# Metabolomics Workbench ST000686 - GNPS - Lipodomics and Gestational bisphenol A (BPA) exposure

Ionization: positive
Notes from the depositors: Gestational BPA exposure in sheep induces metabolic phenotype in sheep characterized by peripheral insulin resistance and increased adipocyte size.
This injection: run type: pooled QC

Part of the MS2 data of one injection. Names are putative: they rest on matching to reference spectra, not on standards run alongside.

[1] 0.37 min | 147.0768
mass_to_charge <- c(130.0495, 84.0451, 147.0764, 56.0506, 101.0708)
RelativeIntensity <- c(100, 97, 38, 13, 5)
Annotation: [M+H]+ of C5H10N2O3: Glutamine, NC(=O)CCC(N)C(=O)O. Confidence 0.91.
Candidates for C5H10N2O3 [M+H]+, with the chance of each: Glutamine, NC(=O)CCC(N)C(=O)O 0.91; other 0.09
Assigned peaks: 84.0451 C4H6NO+; 101.0708 C4H9N2O+; 130.0495 C5H8NO3+; 147.0764 C5H11N2O3+ (precursor)

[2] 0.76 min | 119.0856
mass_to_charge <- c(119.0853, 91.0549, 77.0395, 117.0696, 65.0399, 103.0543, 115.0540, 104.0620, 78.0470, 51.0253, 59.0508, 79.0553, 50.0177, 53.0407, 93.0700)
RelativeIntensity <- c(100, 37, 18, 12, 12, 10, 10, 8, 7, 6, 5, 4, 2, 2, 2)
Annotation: Composition C9H11+; not identified further. Confidence 1.00.
Assigned peaks: 77.0395 C6H5+; 78.0470 C6H6+•; 91.0549 C7H7+; 93.0700 C7H9+; 103.0543 C8H7+; 104.0620 C8H8+•; 119.0853 C9H11+ (precursor)

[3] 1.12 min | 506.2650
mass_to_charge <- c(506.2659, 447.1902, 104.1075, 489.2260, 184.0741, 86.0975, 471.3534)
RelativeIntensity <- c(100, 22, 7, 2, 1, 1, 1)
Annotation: Lipid LPC 14:0 (C22H46NO7P, [M+K]+); chains and positions are not fixed. Confidence 0.90.
Assigned peaks: 104.1075 C5H14NO+; 447.1902 C19H37KO7P+; 506.2659 C22H46KNO7P+ (precursor)

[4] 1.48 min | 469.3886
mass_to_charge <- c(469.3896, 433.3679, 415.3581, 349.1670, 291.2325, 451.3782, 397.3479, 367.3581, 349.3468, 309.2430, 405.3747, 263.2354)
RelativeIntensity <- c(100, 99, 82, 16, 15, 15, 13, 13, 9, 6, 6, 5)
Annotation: Likely formula C28H52O5 ([M+H]+, ion C28H53O5+). Confidence 0.87.
Assigned peaks: 263.2354 C18H31O+; 309.2430 C19H33O3+; 349.3468 C24H45O+; 367.3581 C24H47O2+; 397.3479 C28H45O+; 405.3747 C27H49O2+; 415.3581 C28H47O2+; 433.3679 C28H49O3+; 451.3782 C28H51O4+; 469.3896 C28H53O5+ (precursor)

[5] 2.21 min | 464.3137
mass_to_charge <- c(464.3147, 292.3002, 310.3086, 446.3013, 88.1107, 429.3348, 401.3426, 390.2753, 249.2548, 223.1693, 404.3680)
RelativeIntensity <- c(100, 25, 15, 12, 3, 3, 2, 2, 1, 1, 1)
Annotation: Lipid LPE O-18:2 (C23H46NO6P, [M+H]+); chains and positions are not fixed. Confidence 0.92.
Assigned peaks: 223.1693 C14H23O2+; 292.3002 C20H38N+; 310.3086 C20H40NO+; 390.2753 C20H41NO4P+; 446.3013 C23H45NO5P+; 464.3147 C23H47NO6P+ (precursor)

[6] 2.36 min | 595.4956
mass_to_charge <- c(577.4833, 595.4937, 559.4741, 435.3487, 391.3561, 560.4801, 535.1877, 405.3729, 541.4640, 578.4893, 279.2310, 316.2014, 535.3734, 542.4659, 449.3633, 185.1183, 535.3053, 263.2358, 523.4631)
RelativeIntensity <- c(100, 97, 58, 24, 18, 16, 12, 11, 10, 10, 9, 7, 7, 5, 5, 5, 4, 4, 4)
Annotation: Composition C36H67O6+; not identified further. Confidence 0.95.
Assigned peaks: 263.2358 C18H31O+; 279.2310 C18H31O2+; 391.3561 C26H47O2+; 405.3729 C27H49O2+; 435.3487 C27H47O4+; 449.3633 C28H49O4+; 541.4640 C36H61O3+; 559.4741 C36H63O4+; 577.4833 C36H65O5+; 595.4937 C36H67O6+ (precursor)

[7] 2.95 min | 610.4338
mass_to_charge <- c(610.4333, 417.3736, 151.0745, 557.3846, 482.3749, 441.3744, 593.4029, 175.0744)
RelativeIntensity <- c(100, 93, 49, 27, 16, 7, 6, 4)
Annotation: Likely formula C34H56O8 ([M+NH4]+, ion C34H60NO8+). Class: Prenol lipids. Confidence 1.00.
Candidates for C34H56O8 [M+NH4]+, with the chance of each: Cc1c(OC2OC(C(=O)O)C(O)C(O)C2O)cc2c(c1C)OC(C)(CCCC(C)CCCC(C)CCCC(C)C)CC2 (in silico) 0.19; other 0.81
Assigned peaks: 151.0745 C9H11O2+; 175.0744 C11H11O2+; 417.3736 C28H49O2+; 441.3744 C30H49O2+; 482.3749 C32H50O3+•; 557.3846 C34H53O6+; 593.4029 C34H57O8+; 610.4333 C34H60NO8+ (precursor)

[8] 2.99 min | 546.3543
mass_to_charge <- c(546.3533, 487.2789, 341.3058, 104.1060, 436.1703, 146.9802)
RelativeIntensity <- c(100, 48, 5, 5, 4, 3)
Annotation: Composition C26H54NNaO7P+; not identified further. Confidence 1.00.
Assigned peaks: 104.1060 C5H14NO+; 341.3058 C21H41O3+; 487.2789 C23H45NaO7P+; 546.3533 C26H54NNaO7P+ (precursor)

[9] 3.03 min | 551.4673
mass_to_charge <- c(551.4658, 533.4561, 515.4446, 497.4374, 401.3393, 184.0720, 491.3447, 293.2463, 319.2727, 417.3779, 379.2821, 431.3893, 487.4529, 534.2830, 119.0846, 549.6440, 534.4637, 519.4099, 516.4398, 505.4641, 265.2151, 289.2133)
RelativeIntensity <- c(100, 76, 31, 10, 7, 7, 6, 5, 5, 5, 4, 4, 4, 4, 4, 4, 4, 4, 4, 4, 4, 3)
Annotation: Ion formula probably C34H63O5+. Confidence 0.52.
Assigned peaks: 119.0846 C9H11+; 265.2151 C17H29O2+; 293.2463 C19H33O2+; 379.2821 C23H39O4+; 431.3893 C29H51O2+; 487.4529 C33H59O2+; 497.4374 C34H57O2+; 515.4446 C34H59O3+; 533.4561 C34H61O4+; 551.4658 C34H63O5+ (precursor)

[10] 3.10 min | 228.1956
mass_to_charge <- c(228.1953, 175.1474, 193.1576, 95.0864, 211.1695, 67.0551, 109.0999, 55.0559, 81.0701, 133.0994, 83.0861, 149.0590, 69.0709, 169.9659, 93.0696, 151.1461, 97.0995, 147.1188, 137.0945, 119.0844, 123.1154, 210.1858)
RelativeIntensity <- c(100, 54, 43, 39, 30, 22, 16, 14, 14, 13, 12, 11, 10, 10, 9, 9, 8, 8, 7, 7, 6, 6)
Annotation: Composition C13H26NO2+; not identified further. Class: Fatty Acyls. Confidence 1.00.
Assigned peaks: 67.0551 C5H7+; 81.0701 C6H9+; 83.0861 C6H11+; 93.0696 C7H9+; 95.0864 C7H11+; 109.0999 C8H13+; 119.0844 C9H11+; 175.1474 C13H19+; 193.1576 C13H21O+; 210.1858 C13H24NO+; 211.1695 C13H23O2+; 228.1953 C13H26NO2+ (precursor)

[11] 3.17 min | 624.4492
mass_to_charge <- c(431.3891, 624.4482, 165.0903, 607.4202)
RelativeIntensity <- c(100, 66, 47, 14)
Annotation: Likely formula C35H58O8 ([M+NH4]+, ion C35H62NO8+). Class: Prenol lipids. Confidence 1.00.
Candidates for C35H58O8 [M+NH4]+, with the chance of each: Cc1c(C)c2c(c(C)c1OC1OC(C(=O)O)C(O)C(O)C1O)CCC(C)(CCCC(C)CCCC(C)CCCC(C)C)O2 (in silico) 0.23; other 0.77
Assigned peaks: 165.0903 C10H13O2+; 431.3891 C29H51O2+; 607.4202 C35H59O8+; 624.4482 C35H62NO8+ (precursor)

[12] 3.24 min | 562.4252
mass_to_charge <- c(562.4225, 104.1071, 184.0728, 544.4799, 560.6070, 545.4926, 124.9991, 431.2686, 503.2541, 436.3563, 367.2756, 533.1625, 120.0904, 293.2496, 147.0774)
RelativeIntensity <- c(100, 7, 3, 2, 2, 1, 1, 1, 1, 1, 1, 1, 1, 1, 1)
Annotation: Composition C30H61NO6P+; not identified further. Confidence 0.95.
Assigned peaks: 104.1071 C5H14NO+; 124.9991 C2H6O4P+; 184.0728 C5H15NO4P+; 436.3563 C23H51NO4P+; 562.4225 C30H61NO6P+ (precursor)

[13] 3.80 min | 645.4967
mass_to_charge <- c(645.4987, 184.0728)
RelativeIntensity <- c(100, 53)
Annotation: Fragments are those of a sphingomyelin. Mass fits SM 30:2;O2, C35H69N2O6P, as [M+H]+.
Assigned peaks: 184.0728 C5H15NO4P+; 645.4987 C35H70N2O6P+ (precursor)

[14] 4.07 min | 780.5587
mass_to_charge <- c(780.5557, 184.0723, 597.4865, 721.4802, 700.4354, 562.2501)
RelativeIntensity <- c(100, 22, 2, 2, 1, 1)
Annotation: Likely formula C44H78NO8P ([M+H]+, ion C44H79NO8P+). Confidence 0.97.
Assigned peaks: 184.0723 C5H15NO4P+; 721.4802 C41H70O8P+; 780.5557 C44H79NO8P+ (precursor)

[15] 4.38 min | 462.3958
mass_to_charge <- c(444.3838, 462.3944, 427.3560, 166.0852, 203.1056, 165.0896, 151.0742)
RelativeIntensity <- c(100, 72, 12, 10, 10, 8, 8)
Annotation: Ion formula probably C29H52NO3+. Confidence 0.67.
Assigned peaks: 151.0742 C9H11O2+; 165.0896 C10H13O2+; 166.0852 C9H12NO2+; 203.1056 C13H15O2+; 427.3560 C29H47O2+; 444.3838 C29H50NO2+; 462.3944 C29H52NO3+ (precursor)

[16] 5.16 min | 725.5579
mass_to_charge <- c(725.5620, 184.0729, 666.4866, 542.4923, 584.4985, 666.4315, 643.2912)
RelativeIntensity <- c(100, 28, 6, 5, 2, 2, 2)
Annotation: Lipid SM 36:4;O2 (C41H77N2O6P, [M+H]+); chains and positions are not fixed. Confidence 0.91.
Assigned peaks: 184.0729 C5H15NO4P+; 542.4923 C36H64NO2+; 666.4866 C38H69NO6P+; 725.5620 C41H78N2O6P+ (precursor)

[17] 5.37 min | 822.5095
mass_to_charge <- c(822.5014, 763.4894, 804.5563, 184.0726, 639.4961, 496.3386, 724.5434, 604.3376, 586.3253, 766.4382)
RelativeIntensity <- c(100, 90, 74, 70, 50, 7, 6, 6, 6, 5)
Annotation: [M+H]+ of PC 40:12, C48H72NO8P (rule-based lipid annotation).
Assigned peaks: 184.0726 C5H15NO4P+; 586.3253 C33H49NO6P+; 604.3376 C33H51NO7P+; 639.4961 C41H67O5+; 763.4894 C46H70NO6P+•; 766.4382 C44H65NO8P+; 822.5014 C48H73NO8P+ (precursor)

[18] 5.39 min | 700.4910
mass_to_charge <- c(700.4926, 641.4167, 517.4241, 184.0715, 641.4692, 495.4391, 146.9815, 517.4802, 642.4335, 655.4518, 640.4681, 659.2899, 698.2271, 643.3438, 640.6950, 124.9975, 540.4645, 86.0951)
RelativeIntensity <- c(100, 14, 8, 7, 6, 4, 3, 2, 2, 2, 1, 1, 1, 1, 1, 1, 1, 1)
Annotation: Tentative: PC 28:0 (C36H72NO8P, [M+Na]+). Only the total of carbons and double bonds is known.
Assigned peaks: 86.0951 C5H12N+; 146.9815 C2H5NaO4P+; 641.4167 C33H63NaO8P+; 700.4926 C36H72NNaO8P+ (precursor)

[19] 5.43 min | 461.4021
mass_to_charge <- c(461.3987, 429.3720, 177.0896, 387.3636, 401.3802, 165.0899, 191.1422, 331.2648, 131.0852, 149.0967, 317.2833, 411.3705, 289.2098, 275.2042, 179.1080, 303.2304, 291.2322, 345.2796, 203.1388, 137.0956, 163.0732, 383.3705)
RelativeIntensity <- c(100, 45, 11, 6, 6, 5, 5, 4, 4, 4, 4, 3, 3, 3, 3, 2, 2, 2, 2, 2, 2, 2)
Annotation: Likely formula C30H52O3 ([M+H]+, ion C30H53O3+). Confidence 0.90.
Candidates for C30H52O3 [M+H]+, with the chance of each: COC12OC(C)(CCCC(C)CCCC(C)CCCC(C)C)CCC1=C(C)C(=O)C(C)=C2C 0.23; COCc1c(C)c(C)c(O)c2c1OC(C)(CCCC(C)CCCC(C)CCCC(C)C)CC2 0.11; COCc1c(C)c2c(c(C)c1O)CCC(C)(CCCC(C)CCCC(C)CCCC(C)C)O2 0.06; COC1Cc2c(C)c(O)c(C)c(C)c2OC1(C)CCCC(C)CCCC(C)CCCC(C)C 0.06; COC(C)(CCCC(C)CCCC(C)CCCC(C)C)CCC1=C(C)C(=O)C(C)=C(C)C1=O 0.06; other 0.48
Assigned peaks: 131.0852 C10H11+; 137.0956 C9H13O+; 149.0967 C10H13O+; 165.0899 C10H13O2+; 177.0896 C11H13O2+; 191.1422 C13H19O+; 291.2322 C19H31O2+; 303.2304 C20H31O2+; 317.2833 C22H37O+; 331.2648 C22H35O2+; 345.2796 C23H37O2+; 387.3636 C27H47O+; 429.3720 C29H49O2+; 461.3987 C30H53O3+ (precursor)

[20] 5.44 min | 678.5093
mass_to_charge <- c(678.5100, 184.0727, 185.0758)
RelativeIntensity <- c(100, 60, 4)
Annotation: Likely formula C36H72NO8P ([M+H]+, ion C36H73NO8P+). Class: Glycerophospholipids. Confidence 1.00.
Assigned peaks: 184.0727 C5H15NO4P+; 678.5100 C36H73NO8P+ (precursor)

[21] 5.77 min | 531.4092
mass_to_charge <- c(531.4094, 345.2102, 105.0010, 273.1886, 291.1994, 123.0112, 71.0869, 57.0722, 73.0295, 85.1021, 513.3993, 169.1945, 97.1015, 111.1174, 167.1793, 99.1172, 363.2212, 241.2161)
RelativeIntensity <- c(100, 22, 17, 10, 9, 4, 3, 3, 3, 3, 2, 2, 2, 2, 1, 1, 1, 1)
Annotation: Likely formula C30H58O5S ([M+H]+, ion C30H59O5S+). Class: Carboxylic acids and derivatives. Confidence 0.93.
Candidates for C30H58O5S [M+H]+, with the chance of each: CCCCCCCCCCCCOC(=O)CCSCCC(=O)OCCCCCCCCCCCCO (in silico) 0.14; Didodecyl 3,3'-sulphinylbispropionate, CCCCCCCCCCCCOC(=O)CC[S+]([O-])CCC(=O)OCCCCCCCCCCCC 0.13; CCCCCCCCCCCCOC(=O)CCSCCC(=O)OCCCCCCC(O)CCCCC 0.08; other 0.65
Assigned peaks: 85.1021 C6H13+; 97.1015 C7H13+; 99.1172 C7H15+; 105.0010 C3H5O2S+; 111.1174 C8H15+; 123.0112 C3H7O3S+; 167.1793 C12H23+; 169.1945 C12H25+; 241.2161 C15H29O2+; 273.1886 C15H29O2S+; 291.1994 C15H31O3S+; 345.2102 C18H33O4S+; 363.2212 C18H35O5S+; 513.3993 C30H57O4S+; 531.4094 C30H59O5S+ (precursor)

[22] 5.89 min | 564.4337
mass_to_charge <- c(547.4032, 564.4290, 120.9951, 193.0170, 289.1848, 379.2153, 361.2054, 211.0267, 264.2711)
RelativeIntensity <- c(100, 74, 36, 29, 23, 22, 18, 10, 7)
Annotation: Composition C30H62NO6S+; not identified further. Confidence 0.93.
Assigned peaks: 120.9951 C3H5O3S+; 193.0170 C6H9O5S+; 211.0267 C6H11O6S+; 289.1848 C18H27NS+•; 379.2153 C18H35O6S+; 547.4032 C30H59O6S+; 564.4290 C30H62NO6S+ (precursor)

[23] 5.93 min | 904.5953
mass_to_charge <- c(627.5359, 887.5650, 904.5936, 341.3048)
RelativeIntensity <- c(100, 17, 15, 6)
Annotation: Composition C47H87NO13P+; not identified further. Confidence 0.99.
Assigned peaks: 341.3048 C21H41O3+; 887.5650 C47H84O13P+; 904.5936 C47H87NO13P+ (precursor)

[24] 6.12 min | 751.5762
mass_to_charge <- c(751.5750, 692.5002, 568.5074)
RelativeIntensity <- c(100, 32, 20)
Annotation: Composition C41H81N2NaO6P+; not identified further. Confidence 0.99.
Assigned peaks: 692.5002 C38H72NNaO6P+; 751.5750 C41H81N2NaO6P+ (precursor)

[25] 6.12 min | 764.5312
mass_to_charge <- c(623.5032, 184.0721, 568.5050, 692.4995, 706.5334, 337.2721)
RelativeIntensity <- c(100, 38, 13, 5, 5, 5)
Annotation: Likely formula C43H74NO8P ([M+H]+, ion C43H75NO8P+). Class: Glycerophospholipids. Confidence 0.97.
Assigned peaks: 184.0721 C5H15NO4P+; 337.2721 C21H37O3+; 623.5032 C41H67O4+; 692.4995 C40H71NO6P+
